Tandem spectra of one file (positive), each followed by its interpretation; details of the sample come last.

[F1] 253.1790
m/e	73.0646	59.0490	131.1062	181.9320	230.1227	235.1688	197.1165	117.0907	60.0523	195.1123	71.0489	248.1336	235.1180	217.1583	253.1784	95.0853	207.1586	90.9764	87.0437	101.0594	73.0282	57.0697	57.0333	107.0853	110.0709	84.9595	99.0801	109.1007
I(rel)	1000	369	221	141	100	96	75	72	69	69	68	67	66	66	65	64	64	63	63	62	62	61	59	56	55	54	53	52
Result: Likely formula C15H24O3 ([M+H]+, ion C15H25O3+). RT = 6.9 min.
Assigned peaks: 253.1784 precursor; 235.1688 C15H23O2+ (H2O lost); 217.1583 C15H21O+ (2 H2O lost); 197.1165 C11H17O3+ (C4H8 lost); 131.1062 C7H15O2+; 117.0907 C6H13O2+; 109.1007 C8H13+; 107.0853 C8H11+; 101.0594 C5H9O2+; 99.0801 C6H11O+; 95.0853 C7H11+; 87.0437 C4H7O2+; 73.0646 C4H9O+; 73.0282 C3H5O2+; 71.0489 C4H7O+; 59.0490 C3H7O+; 57.0697 C4H9+; 57.0333 C3H5O+

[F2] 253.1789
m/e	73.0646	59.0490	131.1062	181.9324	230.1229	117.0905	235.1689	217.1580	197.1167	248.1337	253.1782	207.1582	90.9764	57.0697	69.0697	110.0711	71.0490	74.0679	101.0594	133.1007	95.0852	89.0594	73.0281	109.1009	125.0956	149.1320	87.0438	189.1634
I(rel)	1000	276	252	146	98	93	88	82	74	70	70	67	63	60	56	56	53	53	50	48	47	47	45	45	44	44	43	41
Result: Likely formula C15H24O3 ([M+H]+, ion C15H25O3+). RT = 7.0 min.
Assigned peaks: 253.1782 precursor; 235.1689 C15H23O2+ (H2O lost); 217.1580 C15H21O+ (2 H2O lost); 197.1167 C11H17O3+ (C4H8 lost); 189.1634 C14H21+ (CH2O2 + H2O lost); 149.1320 C11H17+; 133.1007 C10H13+; 131.1062 C7H15O2+; 125.0956 C8H13O+; 117.0905 C6H13O2+; 109.1009 C8H13+; 101.0594 C5H9O2+; 95.0852 C7H11+; 87.0438 C4H7O2+; 73.0646 C4H9O+; 73.0281 C3H5O2+; 71.0490 C4H7O+; 69.0697 C5H9+; 59.0490 C3H7O+; 57.0697 C4H9+

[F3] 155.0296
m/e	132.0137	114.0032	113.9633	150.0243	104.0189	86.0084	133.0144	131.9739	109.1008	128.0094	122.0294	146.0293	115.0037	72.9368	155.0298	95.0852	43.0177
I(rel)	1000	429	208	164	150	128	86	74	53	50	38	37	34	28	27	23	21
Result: No annotation. RT = 7.0 min

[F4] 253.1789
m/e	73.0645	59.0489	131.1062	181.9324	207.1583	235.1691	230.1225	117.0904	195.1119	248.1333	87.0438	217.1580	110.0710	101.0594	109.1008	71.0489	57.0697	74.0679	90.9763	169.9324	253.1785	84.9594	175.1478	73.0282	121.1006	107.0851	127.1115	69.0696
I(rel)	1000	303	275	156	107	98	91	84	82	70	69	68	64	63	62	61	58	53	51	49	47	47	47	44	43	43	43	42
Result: Likely formula C15H24O3 ([M+H]+, ion C15H25O3+). RT = 7.0 min.
Assigned peaks: 253.1785 precursor; 235.1691 C15H23O2+ (H2O lost); 217.1580 C15H21O+ (2 H2O lost); 175.1478 C13H19+ (C2H6O3 lost); 131.1062 C7H15O2+; 127.1115 C8H15O+; 121.1006 C9H13+; 117.0904 C6H13O2+; 109.1008 C8H13+; 107.0851 C8H11+; 101.0594 C5H9O2+; 87.0438 C4H7O2+; 73.0645 C4H9O+; 73.0282 C3H5O2+; 71.0489 C4H7O+; 69.0696 C5H9+; 59.0489 C3H7O+; 57.0697 C4H9+

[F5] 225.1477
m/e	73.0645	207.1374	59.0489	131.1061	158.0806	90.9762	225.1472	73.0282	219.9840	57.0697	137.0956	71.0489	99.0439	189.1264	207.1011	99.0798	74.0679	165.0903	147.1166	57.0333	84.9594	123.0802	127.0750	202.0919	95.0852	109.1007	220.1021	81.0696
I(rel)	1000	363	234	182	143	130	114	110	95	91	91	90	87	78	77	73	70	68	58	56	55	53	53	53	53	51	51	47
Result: Composition C13H21O3+; not identified further. RT = 7.0 min.
Assigned peaks: 225.1472 precursor; 207.1374 C13H19O2+ (H2O lost); 189.1264 C13H17O+ (2 H2O lost); 165.0903 C10H13O2+ (C3H8O lost); 147.1166 C11H15+ (C2H6O3 lost); 137.0956 C9H13O+ (C4H8O2 lost); 131.1061 C7H15O2+ (C6H6O lost); 127.0750 C7H11O2+ (C6H10O lost); 123.0802 C8H11O+; 109.1007 C8H13+; 99.0798 C6H11O+; 99.0439 C5H7O2+; 95.0852 C7H11+; 81.0696 C6H9+; 73.0645 C4H9O+; 73.0282 C3H5O2+; 71.0489 C4H7O+; 59.0489 C3H7O+; 57.0697 C4H9+; 57.0333 C3H5O+

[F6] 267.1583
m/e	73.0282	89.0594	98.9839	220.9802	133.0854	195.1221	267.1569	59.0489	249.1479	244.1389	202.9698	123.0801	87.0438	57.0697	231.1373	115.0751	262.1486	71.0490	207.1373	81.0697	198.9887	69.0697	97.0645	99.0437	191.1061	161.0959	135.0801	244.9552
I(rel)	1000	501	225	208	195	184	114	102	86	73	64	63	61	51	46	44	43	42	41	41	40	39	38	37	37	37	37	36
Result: Likely formula C15H22O4 ([M+H]+, ion C15H23O4+). RT = 7.0 min.
Assigned peaks: 267.1569 precursor; 249.1479 C15H21O3+ (H2O lost); 231.1373 C15H19O2+ (2 H2O lost); 207.1373 C13H19O2+ (C2H4O2 lost); 123.0801 C8H11O+; 115.0751 C6H11O2+; 87.0438 C4H7O2+; 81.0697 C6H9+; 73.0282 C3H5O2+; 71.0490 C4H7O+; 59.0489 C3H7O+; 57.0697 C4H9+

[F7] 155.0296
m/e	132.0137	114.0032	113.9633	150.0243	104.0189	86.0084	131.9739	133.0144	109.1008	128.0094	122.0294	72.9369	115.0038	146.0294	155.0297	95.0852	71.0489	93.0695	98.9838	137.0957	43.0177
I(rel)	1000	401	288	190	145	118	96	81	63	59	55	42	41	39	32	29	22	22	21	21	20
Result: No annotation. RT = 7.0 min

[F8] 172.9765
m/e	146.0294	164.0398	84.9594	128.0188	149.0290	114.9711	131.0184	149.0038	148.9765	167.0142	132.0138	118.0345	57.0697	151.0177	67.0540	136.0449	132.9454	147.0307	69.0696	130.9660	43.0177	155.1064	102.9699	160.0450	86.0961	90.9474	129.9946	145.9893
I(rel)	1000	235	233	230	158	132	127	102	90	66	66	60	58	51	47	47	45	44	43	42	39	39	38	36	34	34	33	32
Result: No confident match or formula. RT = 7.0 min

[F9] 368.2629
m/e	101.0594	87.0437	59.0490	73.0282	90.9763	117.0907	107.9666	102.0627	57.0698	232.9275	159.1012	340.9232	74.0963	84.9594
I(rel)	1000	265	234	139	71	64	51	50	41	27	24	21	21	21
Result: Likely formula C17H34O7 ([M+NH4]+, ion C17H38NO7+). RT = 7.0 min.
Assigned peaks: 117.0907 C6H13O2+; 101.0594 C5H9O2+; 87.0437 C4H7O2+; 73.0282 C3H5O2+; 59.0490 C3H7O+; 57.0698 C4H9+

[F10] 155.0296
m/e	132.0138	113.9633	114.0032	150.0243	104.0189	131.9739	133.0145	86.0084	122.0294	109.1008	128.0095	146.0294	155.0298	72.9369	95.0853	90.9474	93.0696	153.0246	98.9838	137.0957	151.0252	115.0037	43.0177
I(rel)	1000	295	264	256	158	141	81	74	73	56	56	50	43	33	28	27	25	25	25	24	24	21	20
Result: No annotation. RT = 7.0 min

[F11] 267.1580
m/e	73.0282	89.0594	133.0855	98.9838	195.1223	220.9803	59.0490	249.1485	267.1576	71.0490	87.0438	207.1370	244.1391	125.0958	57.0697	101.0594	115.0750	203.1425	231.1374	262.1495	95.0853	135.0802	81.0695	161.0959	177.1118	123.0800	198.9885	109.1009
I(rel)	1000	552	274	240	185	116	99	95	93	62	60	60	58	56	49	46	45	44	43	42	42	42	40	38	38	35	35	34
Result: Likely formula C15H22O4 ([M+H]+, ion C15H23O4+). RT = 7.1 min.
Assigned peaks: 267.1576 precursor; 249.1485 C15H21O3+ (H2O lost); 231.1374 C15H19O2+ (2 H2O lost); 207.1370 C13H19O2+ (C2H4O2 lost); 203.1425 C14H19O+ (CH2O2 + H2O lost); 135.0802 C9H11O+; 125.0958 C8H13O+; 115.0750 C6H11O2+; 101.0594 C5H9O2+; 95.0853 C7H11+; 87.0438 C4H7O2+; 81.0695 C6H9+; 73.0282 C3H5O2+; 71.0490 C4H7O+; 59.0490 C3H7O+; 57.0697 C4H9+

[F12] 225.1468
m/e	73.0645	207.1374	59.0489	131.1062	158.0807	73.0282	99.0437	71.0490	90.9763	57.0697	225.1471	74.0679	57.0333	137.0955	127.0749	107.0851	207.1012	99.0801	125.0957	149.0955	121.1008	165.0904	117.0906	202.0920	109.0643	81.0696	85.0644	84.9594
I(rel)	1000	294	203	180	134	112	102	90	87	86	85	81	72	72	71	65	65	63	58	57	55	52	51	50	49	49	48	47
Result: Likely formula C13H20O3 ([M+H]+, ion C13H21O3+). RT = 7.1 min.
Assigned peaks: 225.1471 precursor; 207.1374 C13H19O2+ (H2O lost); 165.0904 C10H13O2+ (C3H8O lost); 149.0955 C10H13O+ (C3H8O2 lost); 137.0955 C9H13O+ (C4H8O2 lost); 131.1062 C7H15O2+ (C6H6O lost); 127.0749 C7H11O2+ (C6H10O lost); 125.0957 C8H13O+; 121.1008 C9H13+; 117.0906 C6H13O2+; 109.0643 C7H9O+; 107.0851 C8H11+; 99.0801 C6H11O+; 99.0437 C5H7O2+; 85.0644 C5H9O+; 81.0696 C6H9+; 73.0645 C4H9O+; 73.0282 C3H5O2+; 71.0490 C4H7O+; 59.0489 C3H7O+; 57.0697 C4H9+; 57.0333 C3H5O+

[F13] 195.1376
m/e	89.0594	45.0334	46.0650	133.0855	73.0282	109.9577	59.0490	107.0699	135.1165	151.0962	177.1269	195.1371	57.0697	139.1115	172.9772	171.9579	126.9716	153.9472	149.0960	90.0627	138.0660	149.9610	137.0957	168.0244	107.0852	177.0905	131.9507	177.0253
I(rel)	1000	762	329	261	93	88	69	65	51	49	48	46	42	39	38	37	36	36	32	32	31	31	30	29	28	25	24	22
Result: Likely formula C12H18O2 ([M+H]+, ion C12H19O2+). RT = 7.1 min.
Assigned peaks: 195.1371 precursor; 177.1269 C12H17O+ (H2O lost); 135.1165 C10H15+ (C2H4O2 lost); 73.0282 C3H5O2+; 59.0490 C3H7O+; 57.0697 C4H9+; 45.0334 C2H5O+

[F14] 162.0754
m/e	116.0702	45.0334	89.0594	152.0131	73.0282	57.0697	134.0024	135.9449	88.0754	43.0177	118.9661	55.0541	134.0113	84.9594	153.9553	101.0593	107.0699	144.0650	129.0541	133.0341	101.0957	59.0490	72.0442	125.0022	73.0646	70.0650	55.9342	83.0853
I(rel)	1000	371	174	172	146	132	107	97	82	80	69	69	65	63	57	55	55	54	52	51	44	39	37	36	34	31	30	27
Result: Likely formula C6H11NO4 ([M+H]+, ion C6H12NO4+). Class: Carboxylic acids and derivatives. RT = 7.1 min.
Assigned peaks: 144.0650 C6H10NO3+ (H2O lost); 116.0702 C5H10NO2+ (CH2O2 lost); 107.0699 C4H11O3+ (C2HNO lost); 101.0593 C5H9O2+ (CH3NO2 lost); 89.0594 C4H9O2+ (C2H3NO2 lost); 88.0754 C4H10NO+ (C2H2O3 lost); 73.0282 C3H5O2+ (C3H7NO2 lost); 57.0697 C4H9+; 55.0541 C4H7+; 45.0334 C2H5O+; 43.0177 C2H3O+

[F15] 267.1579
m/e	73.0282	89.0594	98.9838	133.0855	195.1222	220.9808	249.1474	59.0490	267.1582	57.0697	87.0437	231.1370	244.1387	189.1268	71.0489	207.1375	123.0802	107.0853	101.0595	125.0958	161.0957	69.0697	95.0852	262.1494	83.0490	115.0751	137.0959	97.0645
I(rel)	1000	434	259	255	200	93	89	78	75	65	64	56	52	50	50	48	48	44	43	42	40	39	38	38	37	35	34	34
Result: Likely formula C15H22O4 ([M+H]+, ion C15H23O4+). RT = 7.1 min.
Assigned peaks: 267.1582 precursor; 249.1474 C15H21O3+ (H2O lost); 231.1370 C15H19O2+ (2 H2O lost); 207.1375 C13H19O2+ (C2H4O2 lost); 189.1268 C13H17O+ (C2H6O3 lost); 125.0958 C8H13O+; 123.0802 C8H11O+; 107.0853 C8H11+; 101.0595 C5H9O2+; 87.0437 C4H7O2+; 73.0282 C3H5O2+; 71.0489 C4H7O+; 59.0490 C3H7O+; 57.0697 C4H9+

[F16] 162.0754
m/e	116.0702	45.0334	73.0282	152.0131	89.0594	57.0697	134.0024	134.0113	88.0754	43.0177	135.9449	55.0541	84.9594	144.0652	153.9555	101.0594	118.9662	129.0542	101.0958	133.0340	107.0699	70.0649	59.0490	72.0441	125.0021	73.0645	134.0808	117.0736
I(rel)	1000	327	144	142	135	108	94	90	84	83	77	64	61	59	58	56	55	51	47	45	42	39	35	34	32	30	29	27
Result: Likely formula C6H11NO4 ([M+H]+, ion C6H12NO4+). Class: Carboxylic acids and derivatives. RT = 7.1 min.
Assigned peaks: 144.0652 C6H10NO3+ (H2O lost); 116.0702 C5H10NO2+ (CH2O2 lost); 107.0699 C4H11O3+ (C2HNO lost); 101.0594 C5H9O2+ (CH3NO2 lost); 89.0594 C4H9O2+ (C2H3NO2 lost); 88.0754 C4H10NO+ (C2H2O3 lost); 73.0282 C3H5O2+ (C3H7NO2 lost); 57.0697 C4H9+; 55.0541 C4H7+; 45.0334 C2H5O+; 43.0177 C2H3O+

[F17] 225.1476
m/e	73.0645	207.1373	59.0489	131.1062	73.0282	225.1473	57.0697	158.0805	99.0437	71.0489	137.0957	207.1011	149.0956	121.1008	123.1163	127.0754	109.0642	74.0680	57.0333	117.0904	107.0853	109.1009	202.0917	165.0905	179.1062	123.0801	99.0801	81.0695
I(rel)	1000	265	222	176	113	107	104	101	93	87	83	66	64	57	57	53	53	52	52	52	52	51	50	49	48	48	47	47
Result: Composition C13H21O3+; not identified further. RT = 7.1 min.
Assigned peaks: 225.1473 precursor; 207.1373 C13H19O2+ (H2O lost); 179.1062 C11H15O2+ (C2H6O lost); 165.0905 C10H13O2+ (C3H8O lost); 149.0956 C10H13O+ (C3H8O2 lost); 137.0957 C9H13O+ (C4H8O2 lost); 131.1062 C7H15O2+ (C6H6O lost); 127.0754 C7H11O2+ (C6H10O lost); 123.1163 C9H15+; 123.0801 C8H11O+; 121.1008 C9H13+; 117.0904 C6H13O2+; 109.1009 C8H13+; 109.0642 C7H9O+; 107.0853 C8H11+; 99.0801 C6H11O+; 99.0437 C5H7O2+; 81.0695 C6H9+; 73.0645 C4H9O+; 73.0282 C3H5O2+; 71.0489 C4H7O+; 59.0489 C3H7O+; 57.0697 C4H9+; 57.0333 C3H5O+

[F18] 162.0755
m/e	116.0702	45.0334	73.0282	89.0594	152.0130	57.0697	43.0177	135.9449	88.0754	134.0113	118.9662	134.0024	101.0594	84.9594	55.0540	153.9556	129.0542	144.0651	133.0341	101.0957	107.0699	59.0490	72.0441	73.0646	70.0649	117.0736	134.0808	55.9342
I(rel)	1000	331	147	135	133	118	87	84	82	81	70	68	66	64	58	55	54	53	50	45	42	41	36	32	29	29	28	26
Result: Likely formula C6H11NO4 ([M+H]+, ion C6H12NO4+). Class: Carboxylic acids and derivatives. RT = 7.1 min.
Assigned peaks: 144.0651 C6H10NO3+ (H2O lost); 116.0702 C5H10NO2+ (CH2O2 lost); 107.0699 C4H11O3+ (C2HNO lost); 101.0594 C5H9O2+ (CH3NO2 lost); 89.0594 C4H9O2+ (C2H3NO2 lost); 88.0754 C4H10NO+ (C2H2O3 lost); 73.0282 C3H5O2+ (C3H7NO2 lost); 59.0490 C3H7O+; 57.0697 C4H9+; 55.0540 C4H7+; 45.0334 C2H5O+; 43.0177 C2H3O+

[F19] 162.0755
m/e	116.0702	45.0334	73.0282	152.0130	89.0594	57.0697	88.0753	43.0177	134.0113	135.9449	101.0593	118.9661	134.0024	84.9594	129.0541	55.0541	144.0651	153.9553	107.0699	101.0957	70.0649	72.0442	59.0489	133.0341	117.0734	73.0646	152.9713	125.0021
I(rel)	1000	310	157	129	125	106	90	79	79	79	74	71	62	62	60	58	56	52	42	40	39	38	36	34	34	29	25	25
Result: Likely formula C6H11NO4 ([M+H]+, ion C6H12NO4+). RT = 7.2 min.
Assigned peaks: 144.0651 C6H10NO3+ (H2O lost); 116.0702 C5H10NO2+ (CH2O2 lost); 107.0699 C4H11O3+ (C2HNO lost); 101.0593 C5H9O2+ (CH3NO2 lost); 89.0594 C4H9O2+ (C2H3NO2 lost); 88.0753 C4H10NO+ (C2H2O3 lost); 73.0282 C3H5O2+ (C3H7NO2 lost); 57.0697 C4H9+; 55.0541 C4H7+; 45.0334 C2H5O+; 43.0177 C2H3O+

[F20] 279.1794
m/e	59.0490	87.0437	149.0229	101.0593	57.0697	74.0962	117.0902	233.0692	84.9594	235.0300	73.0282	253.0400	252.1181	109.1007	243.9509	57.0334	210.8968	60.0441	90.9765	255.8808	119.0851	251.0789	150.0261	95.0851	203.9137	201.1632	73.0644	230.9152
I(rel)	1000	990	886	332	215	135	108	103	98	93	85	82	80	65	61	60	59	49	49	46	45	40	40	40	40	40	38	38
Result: Composition C13H27O6+; not identified further. RT = 7.2 min.
Assigned peaks: 119.0851 C9H11+; 117.0902 C6H13O2+; 109.1007 C8H13+; 101.0593 C5H9O2+; 87.0437 C4H7O2+; 73.0282 C3H5O2+; 59.0490 C3H7O+; 57.0697 C4H9+; 57.0334 C3H5O+

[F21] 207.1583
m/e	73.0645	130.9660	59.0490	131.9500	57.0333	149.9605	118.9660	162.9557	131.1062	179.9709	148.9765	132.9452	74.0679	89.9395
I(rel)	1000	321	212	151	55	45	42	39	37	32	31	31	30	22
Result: Likely formula C10H22O4 ([M+H]+, ion C10H23O4+). Class: Organooxygen compounds. RT = 7.2 min.
Possible structures for C10H22O4 [M+H]+ (probability): COCC(C)OCC(C)OCC(C)O, p=0.37; 2-[2-(2-methoxypropoxy)propoxy]propan-1-ol, COC(C)COC(C)COC(C)CO, p=0.07; 1-[2-(2-methoxypropoxy)propoxy]propan-2-ol, COC(C)COC(C)COCC(C)O, p=0.05; something else, p=0.51
Assigned peaks: 73.0645 C4H9O+; 59.0490 C3H7O+; 57.0333 C3H5O+

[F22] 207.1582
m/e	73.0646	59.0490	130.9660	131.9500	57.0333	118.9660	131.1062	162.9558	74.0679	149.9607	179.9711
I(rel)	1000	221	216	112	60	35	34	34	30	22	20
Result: Likely formula C10H22O4 ([M+H]+, ion C10H23O4+). Class: Organooxygen compounds. RT = 7.2 min.
Possible structures for C10H22O4 [M+H]+ (probability): COCC(C)OCC(C)OCC(C)O, p=0.37; 2-[2-(2-methoxypropoxy)propoxy]propan-1-ol, COC(C)COC(C)COC(C)CO, p=0.07; 1-[2-(2-methoxypropoxy)propoxy]propan-2-ol, COC(C)COC(C)COCC(C)O, p=0.05; something else, p=0.51
Assigned peaks: 73.0646 C4H9O+; 59.0490 C3H7O+; 57.0333 C3H5O+

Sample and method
Sample origin: Archangium primigenium
MS platform: Orbitrap Fusion
Run details: method: Orbitrap Fusion
Title: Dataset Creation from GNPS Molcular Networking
Tags: Archangium
Accession: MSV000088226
